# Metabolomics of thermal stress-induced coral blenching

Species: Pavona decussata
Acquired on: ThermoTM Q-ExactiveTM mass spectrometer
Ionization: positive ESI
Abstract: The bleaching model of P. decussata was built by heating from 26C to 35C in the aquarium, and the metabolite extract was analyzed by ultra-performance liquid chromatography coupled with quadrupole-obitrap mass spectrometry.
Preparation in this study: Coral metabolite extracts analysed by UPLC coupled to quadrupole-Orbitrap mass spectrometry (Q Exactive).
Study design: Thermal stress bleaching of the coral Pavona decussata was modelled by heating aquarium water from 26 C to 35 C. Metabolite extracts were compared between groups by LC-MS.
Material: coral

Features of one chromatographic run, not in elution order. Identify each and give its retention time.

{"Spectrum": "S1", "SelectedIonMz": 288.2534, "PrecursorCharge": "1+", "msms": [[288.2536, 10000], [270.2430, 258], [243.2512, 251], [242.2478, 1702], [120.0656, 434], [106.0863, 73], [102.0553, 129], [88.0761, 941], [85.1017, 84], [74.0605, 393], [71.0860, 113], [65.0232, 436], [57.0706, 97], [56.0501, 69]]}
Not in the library, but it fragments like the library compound (CCCCCCCCCCCCNC(CO)C(=O)O) offset by +14.0157 = +CH2. That gives C16H33NO3 ([M+H]+). Reads as one more CH2 (methylated form or homolog). The link is tentative. RT 19.6 min.
Fragment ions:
  56.0501: C3H6N+
  57.0706: C4H9+
  71.0860: C5H11+
  74.0605: C3H8NO+
  85.1017: C6H13+
  88.0761: C4H10NO+
  102.0553: C4H8NO2+
  120.0656: C4H10NO3+
  242.2478: C15H32NO+ (CH2O2 lost)
  270.2430: C16H32NO2+ (H2O lost)
  288.2536: C16H34NO3+ precursor

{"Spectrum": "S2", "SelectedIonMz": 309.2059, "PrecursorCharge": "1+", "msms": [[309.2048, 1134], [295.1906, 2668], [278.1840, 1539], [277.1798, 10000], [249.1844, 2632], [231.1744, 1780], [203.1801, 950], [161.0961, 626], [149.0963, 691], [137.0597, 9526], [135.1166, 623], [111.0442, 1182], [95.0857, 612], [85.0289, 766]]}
Ion formula C18H29O4+; adduct and structure open. Confidence 0.98. RT 19.8 min.
Fragment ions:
  85.0289: C4H5O2+
  95.0857: C7H11+
  111.0442: C6H7O2+
  135.1166: C10H15+
  137.0597: C8H9O2+
  149.0963: C10H13O+
  161.0961: C11H13O+
  203.1801: C15H23+
  231.1744: C16H23O+ (C2H6O3 lost)
  277.1798: C17H25O3+ (CH4O lost)
  295.1906: C17H27O4+ (CH2 lost)
  309.2048: C18H29O4+ precursor

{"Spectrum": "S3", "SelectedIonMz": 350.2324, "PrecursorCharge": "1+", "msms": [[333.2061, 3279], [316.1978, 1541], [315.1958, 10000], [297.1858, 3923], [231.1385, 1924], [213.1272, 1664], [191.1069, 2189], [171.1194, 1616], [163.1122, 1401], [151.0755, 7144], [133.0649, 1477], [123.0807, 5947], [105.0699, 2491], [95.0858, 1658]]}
Likely formula C20H28O4 ([M+NH4]+, ion C20H32NO4+). Confidence 0.98. RT 19.9 min.
Fragment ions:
  95.0858: C7H11+
  105.0699: C8H9+
  123.0807: C8H11O+
  133.0649: C9H9O+
  151.0755: C9H11O2+
  163.1122: C11H15O+
  191.1069: C12H15O2+
  231.1385: C15H19O2+
  297.1858: C20H25O2+ (2 H2O + NH3 lost)
  315.1958: C20H27O3+ (H2O + NH3 lost)
  333.2061: C20H29O4+ (NH3 lost)

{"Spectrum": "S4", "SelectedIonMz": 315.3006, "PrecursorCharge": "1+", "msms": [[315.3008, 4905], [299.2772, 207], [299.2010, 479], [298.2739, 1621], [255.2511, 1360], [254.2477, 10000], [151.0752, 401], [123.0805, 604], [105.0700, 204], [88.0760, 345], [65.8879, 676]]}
Likely formula C18H38N2O2 ([M+H]+, ion C18H39N2O2+). Confidence 0.96. RT 19.4 min.
Fragment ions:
  123.0805: C8H11O+
  254.2477: C16H32NO+ (C2H7NO lost)
  298.2739: C18H36NO2+ (NH3 lost)
  315.3008: C18H39N2O2+ precursor
Chance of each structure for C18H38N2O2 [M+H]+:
  N-[2-(2-hydroxyethylamino)ethyl]tetradecanamide, CCCCCCCCCCCCCC(=O)NCCNCCO 0.18
  other 0.82

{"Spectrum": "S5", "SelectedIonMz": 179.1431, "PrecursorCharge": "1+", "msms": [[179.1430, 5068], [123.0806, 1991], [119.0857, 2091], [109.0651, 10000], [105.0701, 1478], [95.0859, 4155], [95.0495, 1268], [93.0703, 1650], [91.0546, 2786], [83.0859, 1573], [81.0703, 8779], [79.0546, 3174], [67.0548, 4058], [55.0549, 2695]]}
Ion formula C12H19O+; adduct and structure open. Possibly formed in the source. Confidence 1.00. RT 20.6 min.
Fragment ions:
  55.0549: C4H7+
  67.0548: C5H7+
  79.0546: C6H7+
  81.0703: C6H9+ (C6H10O lost)
  83.0859: C6H11+ (C6H8O lost)
  91.0546: C7H7+ (C5H12O lost)
  93.0703: C7H9+ (C5H10O lost)
  95.0495: C6H7O+ (C6H12 lost)
  95.0859: C7H11+ (C5H8O lost)
  105.0701: C8H9+ (C4H10O lost)
  109.0651: C7H9O+ (C5H10 lost)
  119.0857: C9H11+ (C3H8O lost)
  123.0806: C8H11O+ (C4H8 lost)
  179.1430: C12H19O+ precursor

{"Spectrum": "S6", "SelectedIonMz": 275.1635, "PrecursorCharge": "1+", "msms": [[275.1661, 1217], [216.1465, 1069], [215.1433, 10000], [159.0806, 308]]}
Likely formula C17H22O3 ([M+H]+, ion C17H23O3+). Confidence 0.92. RT 19.7 min.
Fragment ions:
  215.1433: C15H19O+ (C2H4O2 lost)
  275.1661: C17H23O3+ precursor

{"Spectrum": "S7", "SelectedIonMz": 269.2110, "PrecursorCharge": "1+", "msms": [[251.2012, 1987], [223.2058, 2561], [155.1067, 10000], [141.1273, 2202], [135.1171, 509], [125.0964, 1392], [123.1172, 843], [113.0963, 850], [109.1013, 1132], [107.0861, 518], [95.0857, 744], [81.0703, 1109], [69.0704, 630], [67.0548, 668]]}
Ion formula C16H29O3+; adduct and structure open. Confidence 0.99. RT 20.5 min.
Fragment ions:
  67.0548: C5H7+
  69.0704: C5H9+
  81.0703: C6H9+
  95.0857: C7H11+
  107.0861: C8H11+
  109.1013: C8H13+
  113.0963: C7H13O+
  123.1172: C9H15+
  125.0964: C8H13O+
  135.1171: C10H15+
  141.1273: C9H17O+
  155.1067: C9H15O2+
  223.2058: C15H27O+ (CH2O2 lost)
  251.2012: C16H27O2+ (H2O lost)

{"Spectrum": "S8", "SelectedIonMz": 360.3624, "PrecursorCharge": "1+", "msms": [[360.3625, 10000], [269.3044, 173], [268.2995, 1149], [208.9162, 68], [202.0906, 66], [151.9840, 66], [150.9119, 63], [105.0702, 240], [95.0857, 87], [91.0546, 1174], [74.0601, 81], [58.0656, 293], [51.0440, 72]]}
Cetalkonium, CCCCCCCCCCCCCCCC[N+](C)(C)Cc1ccccc1 or a close isomer (C25H46N, [M]+). Confidence 0.93. RT 20.9 min.
Fragment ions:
  58.0656: C3H8N+
  91.0546: C7H7+
  95.0857: C7H11+
  105.0702: C8H9+
  360.3625: C25H46N+ precursor
Chance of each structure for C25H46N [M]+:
  Cetalkonium, CCCCCCCCCCCCCCCC[N+](C)(C)Cc1ccccc1 0.93
  other 0.07

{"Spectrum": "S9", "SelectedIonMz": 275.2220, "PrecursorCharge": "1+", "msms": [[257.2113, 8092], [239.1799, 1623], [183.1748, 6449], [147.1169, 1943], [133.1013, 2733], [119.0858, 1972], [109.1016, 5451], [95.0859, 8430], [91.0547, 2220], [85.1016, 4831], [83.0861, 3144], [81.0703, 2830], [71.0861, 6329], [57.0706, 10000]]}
[M+H]+ of MG 12:0, C15H30O4. Confidence 0.91. RT 20.6 min.
Fragment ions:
  57.0706: C4H9+
  71.0861: C5H11+
  81.0703: C6H9+
  83.0861: C6H11+
  85.1016: C6H13+
  91.0547: C7H7+
  95.0859: C7H11+
  109.1016: C8H13+
  119.0858: C9H11+
  133.1013: C10H13+
  147.1169: C11H15+
  183.1748: C12H23O+ (C3H8O3 lost)
  257.2113: C15H29O3+ (H2O lost)

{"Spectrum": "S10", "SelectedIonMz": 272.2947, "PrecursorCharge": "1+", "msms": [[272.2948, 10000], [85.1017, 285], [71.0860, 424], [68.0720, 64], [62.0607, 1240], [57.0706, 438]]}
Ion formula C17H38NO+; adduct and structure open. Confidence 1.00. RT 19.7 min.
Fragment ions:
  57.0706: C4H9+
  62.0607: C2H8NO+
  71.0860: C5H11+
  85.1017: C6H13+
  272.2948: C17H38NO+ precursor

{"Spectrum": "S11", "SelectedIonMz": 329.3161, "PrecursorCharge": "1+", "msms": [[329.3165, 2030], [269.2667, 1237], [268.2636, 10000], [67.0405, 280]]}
Ion formula C19H41N2O2+; adduct and structure open. Confidence 0.96. RT 19.6 min.
Fragment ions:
  268.2636: C17H34NO+ (C2H7NO lost)
  329.3165: C19H41N2O2+ precursor
Chance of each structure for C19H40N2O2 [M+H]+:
  N,N-dimethyl-3-(tetradecanoylamino)propan-1-amine oxide, CCCCCCCCCCCCCC(=O)NCCC[N+](C)(C)[O-] 0.35
  N-[2-(2-hydroxyethylamino)ethyl]pentadecanamide, CCCCCCCCCCCCCCC(=O)NCCNCCO 0.03
  other 0.62

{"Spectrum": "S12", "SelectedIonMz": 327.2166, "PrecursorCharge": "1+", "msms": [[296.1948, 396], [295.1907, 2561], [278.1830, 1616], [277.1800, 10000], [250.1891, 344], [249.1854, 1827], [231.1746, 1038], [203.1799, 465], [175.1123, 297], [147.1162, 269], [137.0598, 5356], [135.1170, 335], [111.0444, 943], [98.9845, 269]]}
Likely formula C18H30O5 ([M+H]+, ion C18H31O5+). Confidence 0.96. RT 19.7 min.
Fragment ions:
  111.0444: C6H7O2+
  137.0598: C8H9O2+
  203.1799: C15H23+
  231.1746: C16H23O+ (C2H8O4 lost)
  249.1854: C16H25O2+ (C2H6O3 lost)
  277.1800: C17H25O3+ (CH6O2 lost)
  295.1907: C17H27O4+ (CH4O lost)
Chance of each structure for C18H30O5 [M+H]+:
  11-(2-methoxy-3,4-dimethyl-5-oxofuran-2-yl)undecanoic acid, COC1(CCCCCCCCCCC(=O)O)OC(=O)C(C)=C1C 0.41
  COC(=O)CCCCCCCCCCC1(O)OC(=O)C(C)=C1C 0.11
  other 0.48

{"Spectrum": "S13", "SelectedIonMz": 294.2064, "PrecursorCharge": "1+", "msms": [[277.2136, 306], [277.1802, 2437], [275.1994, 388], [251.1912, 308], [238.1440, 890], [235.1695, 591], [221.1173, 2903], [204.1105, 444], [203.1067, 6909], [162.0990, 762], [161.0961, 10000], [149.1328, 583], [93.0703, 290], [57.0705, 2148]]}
Ion formula C17H28NO3+; adduct and structure open. Confidence 1.00. RT 19.9 min.
Fragment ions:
  57.0705: C4H9+
  149.1328: C11H17+
  161.0961: C11H13O+
  221.1173: C13H17O3+ (C4H11N lost)
  235.1695: C15H23O2+ (C2H5NO lost)
  238.1440: C13H20NO3+ (C4H8 lost)
  277.1802: C17H25O3+ (NH3 lost)

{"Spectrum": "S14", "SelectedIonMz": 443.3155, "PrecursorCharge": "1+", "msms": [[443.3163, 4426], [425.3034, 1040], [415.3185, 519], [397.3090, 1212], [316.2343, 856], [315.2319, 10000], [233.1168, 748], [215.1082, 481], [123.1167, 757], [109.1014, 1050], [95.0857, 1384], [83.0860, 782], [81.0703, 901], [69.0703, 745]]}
Ion formula C28H43O4+; adduct and structure open. Confidence 0.99. RT 20.0 min.
Fragment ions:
  69.0703: C5H9+
  81.0703: C6H9+
  83.0860: C6H11+
  95.0857: C7H11+
  109.1014: C8H13+
  123.1167: C9H15+
  215.1082: C14H15O2+
  315.2319: C21H31O2+
  443.3163: C28H43O4+ precursor

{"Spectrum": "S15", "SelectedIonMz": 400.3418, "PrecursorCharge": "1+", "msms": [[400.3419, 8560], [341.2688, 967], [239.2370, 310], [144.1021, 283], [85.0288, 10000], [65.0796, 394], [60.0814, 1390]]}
Ion formula C23H46NO4+; adduct and structure open. Confidence 1.00. RT 20.8 min.
Fragment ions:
  60.0814: C3H10N+
  85.0288: C4H5O2+
  341.2688: C20H37O4+ (C3H9N lost)
  400.3419: C23H46NO4+ precursor

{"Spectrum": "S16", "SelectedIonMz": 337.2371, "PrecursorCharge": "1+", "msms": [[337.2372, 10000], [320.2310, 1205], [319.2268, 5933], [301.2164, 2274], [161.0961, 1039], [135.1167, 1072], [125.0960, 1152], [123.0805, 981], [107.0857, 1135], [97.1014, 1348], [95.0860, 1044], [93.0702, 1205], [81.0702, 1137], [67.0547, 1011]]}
Likely formula C20H32O4 ([M+H]+, ion C20H33O4+). Confidence 0.85. RT 20.3 min.
Fragment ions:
  67.0547: C5H7+
  81.0702: C6H9+
  93.0702: C7H9+
  95.0860: C7H11+
  97.1014: C7H13+
  107.0857: C8H11+
  123.0805: C8H11O+
  125.0960: C8H13O+
  135.1167: C10H15+
  161.0961: C11H13O+
  301.2164: C20H29O2+ (2 H2O lost)
  319.2268: C20H31O3+ (H2O lost)
  337.2372: C20H33O4+ precursor

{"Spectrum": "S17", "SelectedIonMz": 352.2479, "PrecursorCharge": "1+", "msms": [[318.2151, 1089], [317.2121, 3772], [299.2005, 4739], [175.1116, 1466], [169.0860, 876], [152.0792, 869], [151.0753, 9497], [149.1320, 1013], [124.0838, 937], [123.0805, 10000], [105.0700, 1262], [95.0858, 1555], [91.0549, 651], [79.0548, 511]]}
Likely formula C20H30O4 ([M+NH4]+, ion C20H34NO4+). Confidence 0.91. RT 19.7 min.
Fragment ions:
  79.0548: C6H7+
  91.0549: C7H7+
  95.0858: C7H11+
  105.0700: C8H9+
  123.0805: C8H11O+
  149.1320: C11H17+
  151.0753: C9H11O2+
  169.0860: C9H13O3+
  175.1116: C12H15O+
  299.2005: C20H27O2+ (2 H2O + NH3 lost)
  317.2121: C20H29O3+ (H2O + NH3 lost)

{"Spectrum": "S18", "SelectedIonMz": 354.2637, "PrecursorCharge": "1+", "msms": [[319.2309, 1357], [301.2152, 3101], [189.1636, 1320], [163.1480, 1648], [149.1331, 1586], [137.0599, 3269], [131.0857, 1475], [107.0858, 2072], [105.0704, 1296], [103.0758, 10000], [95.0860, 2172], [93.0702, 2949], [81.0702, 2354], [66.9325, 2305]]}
Likely formula C20H32O4 ([M+NH4]+, ion C20H36NO4+). Confidence 0.93. RT 20.0 min.
Fragment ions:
  81.0702: C6H9+
  93.0702: C7H9+
  95.0860: C7H11+
  103.0758: C5H11O2+
  105.0704: C8H9+
  107.0858: C8H11+
  131.0857: C10H11+
  137.0599: C8H9O2+
  149.1331: C11H17+
  163.1480: C12H19+
  189.1636: C14H21+

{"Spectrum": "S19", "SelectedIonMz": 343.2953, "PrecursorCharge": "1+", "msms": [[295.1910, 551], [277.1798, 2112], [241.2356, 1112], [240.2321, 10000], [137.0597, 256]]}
Ion formula C19H39N2O3+; adduct and structure open. Class: Carboxylic acids and derivatives. Confidence 1.00. RT 19.8 min.
Fragment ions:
  240.2321: C15H30NO+

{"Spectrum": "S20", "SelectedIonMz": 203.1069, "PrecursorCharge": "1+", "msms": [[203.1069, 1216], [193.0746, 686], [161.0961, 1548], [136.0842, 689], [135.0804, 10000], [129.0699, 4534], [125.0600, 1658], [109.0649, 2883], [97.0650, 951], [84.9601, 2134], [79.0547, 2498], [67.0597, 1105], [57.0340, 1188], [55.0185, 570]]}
Ion formula C13H15O2+; adduct and structure open. Confidence 0.98. RT 19.3 min.
Fragment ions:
  55.0185: C3H3O+
  57.0340: C3H5O+
  79.0547: C6H7+
  97.0650: C6H9O+
  109.0649: C7H9O+ (C6H6O lost)
  125.0600: C7H9O2+ (C6H6 lost)
  129.0699: C10H9+ (C3H6O2 lost)
  135.0804: C9H11O+ (C4H4O lost)
  161.0961: C11H13O+ (C2H2O lost)
  203.1069: C13H15O2+ precursor

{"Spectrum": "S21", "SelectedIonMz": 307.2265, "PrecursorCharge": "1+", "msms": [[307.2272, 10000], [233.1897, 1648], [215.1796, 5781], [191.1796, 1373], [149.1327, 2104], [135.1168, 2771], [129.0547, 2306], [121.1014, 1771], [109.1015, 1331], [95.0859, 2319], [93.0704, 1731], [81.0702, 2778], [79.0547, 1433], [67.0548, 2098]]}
Ion formula C19H31O3+; adduct and structure open. Confidence 1.00. RT 20.7 min.
Fragment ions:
  67.0548: C5H7+
  79.0547: C6H7+
  81.0702: C6H9+
  93.0704: C7H9+
  95.0859: C7H11+
  109.1015: C8H13+
  121.1014: C9H13+
  129.0547: C6H9O3+
  135.1168: C10H15+
  149.1327: C11H17+
  191.1796: C14H23+
  215.1796: C16H23+ (C3H8O3 lost)
  233.1897: C16H25O+ (C3H6O2 lost)
  307.2272: C19H31O3+ precursor

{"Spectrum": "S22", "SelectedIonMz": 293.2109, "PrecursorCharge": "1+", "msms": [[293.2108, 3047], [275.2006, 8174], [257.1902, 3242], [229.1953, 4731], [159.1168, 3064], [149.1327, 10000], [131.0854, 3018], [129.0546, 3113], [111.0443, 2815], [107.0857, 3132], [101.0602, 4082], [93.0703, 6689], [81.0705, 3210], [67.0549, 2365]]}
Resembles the [M+H]+ spectrum of FA 20:4;O (m/z 321.2424); the precursor differs by -C2H4. So [M+H]+ of C18H28O3. The scaffold is a hypothesis. RT 19.5 min.
Fragment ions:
  67.0549: C5H7+
  81.0705: C6H9+
  93.0703: C7H9+
  101.0602: C5H9O2+
  107.0857: C8H11+
  111.0443: C6H7O2+
  129.0546: C6H9O3+
  131.0854: C10H11+
  149.1327: C11H17+
  159.1168: C12H15+
  229.1953: C17H25+ (CH2O2 + H2O lost)
  257.1902: C18H25O+ (2 H2O lost)
  275.2006: C18H27O2+ (H2O lost)
  293.2108: C18H29O3+ precursor

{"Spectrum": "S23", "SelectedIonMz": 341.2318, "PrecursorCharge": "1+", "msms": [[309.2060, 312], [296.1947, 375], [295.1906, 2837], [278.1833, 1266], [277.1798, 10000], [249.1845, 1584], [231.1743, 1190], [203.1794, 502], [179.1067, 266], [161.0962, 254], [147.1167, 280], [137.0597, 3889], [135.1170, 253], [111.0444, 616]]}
Likely formula C19H32O5 ([M+H]+, ion C19H33O5+). Confidence 0.96. RT 20.8 min.
Fragment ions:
  111.0444: C6H7O2+
  137.0597: C8H9O2+
  203.1794: C15H23+
  231.1743: C16H23O+
  277.1798: C17H25O3+ (C2H8O2 lost)
  295.1906: C17H27O4+ (C2H6O lost)
Chance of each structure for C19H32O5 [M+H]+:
  COC(=O)CCCCCCCCCCC1(OC)OC(=O)C(C)=C1C 0.26
  CCOC(=O)CCCCCCCCCCC1(O)OC(=O)C(C)=C1C (in silico) 0.03
  other 0.71

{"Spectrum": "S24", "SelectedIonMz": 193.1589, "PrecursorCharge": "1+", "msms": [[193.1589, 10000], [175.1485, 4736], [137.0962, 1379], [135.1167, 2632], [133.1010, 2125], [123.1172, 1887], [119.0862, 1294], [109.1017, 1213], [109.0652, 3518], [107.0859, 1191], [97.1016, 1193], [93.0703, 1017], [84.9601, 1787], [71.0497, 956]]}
Ion formula C13H21O+; adduct and structure open. Confidence 1.00. RT 20.0 min.
Fragment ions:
  71.0497: C4H7O+
  93.0703: C7H9+
  97.1016: C7H13+ (C6H8O lost)
  107.0859: C8H11+ (C5H10O lost)
  109.0652: C7H9O+ (C6H12 lost)
  109.1017: C8H13+ (C5H8O lost)
  119.0862: C9H11+ (C4H10O lost)
  123.1172: C9H15+ (C4H6O lost)
  133.1010: C10H13+ (C3H8O lost)
  135.1167: C10H15+ (C3H6O lost)
  137.0962: C9H13O+ (C4H8 lost)
  175.1485: C13H19+ (H2O lost)
  193.1589: C13H21O+ precursor
Chance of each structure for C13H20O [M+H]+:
  Ionone, CC(=O)C=CC1C(C)=CCCC1(C)C 0.39
  pseudoionone, CC(=O)C=CC=C(C)CCC=C(C)C 0.10
  7-methyl-4-propan-2-yl-1,3,3a,4,5,7a-hexahydroinden-2-one, CC1=CCC(C(C)C)C2CC(=O)CC12 0.04
  other 0.47

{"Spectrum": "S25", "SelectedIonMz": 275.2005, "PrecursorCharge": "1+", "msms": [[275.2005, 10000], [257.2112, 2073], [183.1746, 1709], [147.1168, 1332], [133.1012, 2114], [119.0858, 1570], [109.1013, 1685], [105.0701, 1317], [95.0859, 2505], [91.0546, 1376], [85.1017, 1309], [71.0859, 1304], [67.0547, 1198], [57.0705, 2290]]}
Ion formula probably C18H27O2+. Confidence 0.80. RT 20.6 min.
Fragment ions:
  57.0705: C4H9+
  67.0547: C5H7+
  71.0859: C5H11+
  85.1017: C6H13+
  91.0546: C7H7+
  95.0859: C7H11+
  105.0701: C8H9+
  109.1013: C8H13+
  119.0858: C9H11+
  133.1012: C10H13+
  147.1168: C11H15+
  183.1746: C12H23O+ (C6H4O lost)
  275.2005: C18H27O2+ precursor

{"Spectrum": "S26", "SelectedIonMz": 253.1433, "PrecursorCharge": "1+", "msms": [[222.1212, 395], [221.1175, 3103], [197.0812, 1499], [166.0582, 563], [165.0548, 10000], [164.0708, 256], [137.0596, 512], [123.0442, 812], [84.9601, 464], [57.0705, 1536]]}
Likely formula C14H20O4 ([M+H]+, ion C14H21O4+). Confidence 0.98. RT 19.9 min.
Fragment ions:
  57.0705: C4H9+
  123.0442: C7H7O2+
  137.0596: C8H9O2+
  165.0548: C9H9O3+ (C5H12O lost)
  197.0812: C10H13O4+ (C4H8 lost)
  221.1175: C13H17O3+ (CH4O lost)

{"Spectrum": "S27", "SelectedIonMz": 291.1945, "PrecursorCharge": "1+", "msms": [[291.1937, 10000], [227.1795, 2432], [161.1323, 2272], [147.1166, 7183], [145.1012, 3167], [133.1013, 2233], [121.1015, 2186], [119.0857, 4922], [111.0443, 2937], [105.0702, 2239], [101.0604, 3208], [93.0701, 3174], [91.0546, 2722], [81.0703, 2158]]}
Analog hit: FA 18:4;O | [M+H-H2O]+ | delta +15.9949 | +O. That gives C18H27O3+. The scaffold is a hypothesis. RT 20.5 min.
Fragment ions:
  81.0703: C6H9+
  91.0546: C7H7+
  93.0701: C7H9+
  105.0702: C8H9+
  111.0443: C6H7O2+
  119.0857: C9H11+
  121.1015: C9H13+
  133.1013: C10H13+
  145.1012: C11H13+
  147.1166: C11H15+
  161.1323: C12H17+
  291.1937: C18H27O3+ precursor

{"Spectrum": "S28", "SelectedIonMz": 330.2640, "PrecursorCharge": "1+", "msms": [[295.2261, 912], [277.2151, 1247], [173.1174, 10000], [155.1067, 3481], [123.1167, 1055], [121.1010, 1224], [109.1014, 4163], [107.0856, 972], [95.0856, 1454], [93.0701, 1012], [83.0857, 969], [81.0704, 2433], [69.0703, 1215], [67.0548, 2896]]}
Likely formula C18H32O4 ([M+NH4]+, ion C18H36NO4+). Confidence 0.94. RT 19.8 min.
Fragment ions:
  67.0548: C5H7+
  69.0703: C5H9+
  81.0704: C6H9+
  83.0857: C6H11+
  93.0701: C7H9+
  95.0856: C7H11+
  107.0856: C8H11+
  109.1014: C8H13+
  121.1010: C9H13+
  123.1167: C9H15+
  155.1067: C9H15O2+
  173.1174: C9H17O3+

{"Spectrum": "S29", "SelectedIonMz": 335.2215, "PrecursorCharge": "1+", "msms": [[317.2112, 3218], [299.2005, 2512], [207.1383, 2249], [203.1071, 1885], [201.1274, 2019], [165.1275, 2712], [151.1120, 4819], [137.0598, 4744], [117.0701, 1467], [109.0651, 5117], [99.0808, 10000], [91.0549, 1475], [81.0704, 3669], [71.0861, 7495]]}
Ion formula C20H31O4+; adduct and structure open. Confidence 1.00. RT 19.5 min.
Fragment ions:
  71.0861: C5H11+
  81.0704: C6H9+
  91.0549: C7H7+
  99.0808: C6H11O+
  109.0651: C7H9O+
  117.0701: C9H9+
  137.0598: C8H9O2+
  151.1120: C10H15O+
  165.1275: C11H17O+
  201.1274: C14H17O+
  203.1071: C13H15O2+
  207.1383: C13H19O2+
  299.2005: C20H27O2+ (2 H2O lost)
  317.2112: C20H29O3+ (H2O lost)

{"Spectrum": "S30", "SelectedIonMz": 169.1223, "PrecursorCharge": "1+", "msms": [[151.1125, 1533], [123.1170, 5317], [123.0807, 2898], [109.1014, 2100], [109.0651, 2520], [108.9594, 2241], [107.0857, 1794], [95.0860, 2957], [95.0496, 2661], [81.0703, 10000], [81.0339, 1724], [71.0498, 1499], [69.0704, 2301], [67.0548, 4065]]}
Ion formula C10H17O2+; adduct and structure open. Confidence 1.00. RT 19.6 min.
Fragment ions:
  67.0548: C5H7+
  69.0704: C5H9+
  71.0498: C4H7O+ (C6H10O lost)
  81.0339: C5H5O+ (C5H12O lost)
  81.0703: C6H9+ (C4H8O2 lost)
  95.0496: C6H7O+ (C4H10O lost)
  95.0860: C7H11+ (C3H6O2 lost)
  107.0857: C8H11+ (C2H6O2 lost)
  109.0651: C7H9O+ (C3H8O lost)
  109.1014: C8H13+ (C2H4O2 lost)
  123.0807: C8H11O+ (C2H6O lost)
  123.1170: C9H15+ (CH2O2 lost)
  151.1125: C10H15O+ (H2O lost)
